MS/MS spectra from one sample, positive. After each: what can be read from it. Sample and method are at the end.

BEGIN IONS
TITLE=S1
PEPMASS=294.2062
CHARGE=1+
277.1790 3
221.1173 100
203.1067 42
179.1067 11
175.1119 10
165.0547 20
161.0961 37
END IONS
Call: The ion is C17H28NO3+. Class: Benzene and substituted derivatives. Estimated probability 1.00. Observed at 634 s.
Peaks:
  161.0961 C11H13O+
  165.0547 C9H9O3+
  175.1119 C12H15O+
  179.1067 C11H15O2+
  221.1173 C13H17O3+ loss of C4H11N

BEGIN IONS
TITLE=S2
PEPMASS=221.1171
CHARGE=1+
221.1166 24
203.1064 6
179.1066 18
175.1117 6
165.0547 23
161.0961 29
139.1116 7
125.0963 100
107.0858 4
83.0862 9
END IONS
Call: The ion is C13H17O3+. Estimated probability 1.00. Observed at 635 s.
Peaks:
  83.0862 C6H11+
  107.0858 C8H11+
  125.0963 C8H13O+ loss of C5H4O2
  139.1116 C9H15O+ loss of C4H2O2
  161.0961 C11H13O+ loss of C2H4O2
  165.0547 C9H9O3+ loss of C4H8
  175.1117 C12H15O+ loss of CH2O2
  179.1066 C11H15O2+ loss of C2H2O
  221.1166 C13H17O3+ precursor

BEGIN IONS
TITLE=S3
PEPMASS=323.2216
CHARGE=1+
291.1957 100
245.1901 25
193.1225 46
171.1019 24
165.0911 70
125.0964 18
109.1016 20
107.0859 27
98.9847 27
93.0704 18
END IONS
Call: C19H31O4+; most likely C19H30O4 as [M+H]+. No structure assigned. Estimated probability 0.96. Observed at 646 s.
Peaks:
  93.0704 C7H9+
  107.0859 C8H11+
  109.1016 C8H13+
  125.0964 C8H13O+
  165.0911 C10H13O2+
  171.1019 C9H15O3+
  193.1225 C12H17O2+
  245.1901 C17H25O+ loss of C2H6O3
  291.1957 C18H27O3+ loss of CH4O

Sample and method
Source given for the study: environmental samples
MS platform: Q Exactive
Preparation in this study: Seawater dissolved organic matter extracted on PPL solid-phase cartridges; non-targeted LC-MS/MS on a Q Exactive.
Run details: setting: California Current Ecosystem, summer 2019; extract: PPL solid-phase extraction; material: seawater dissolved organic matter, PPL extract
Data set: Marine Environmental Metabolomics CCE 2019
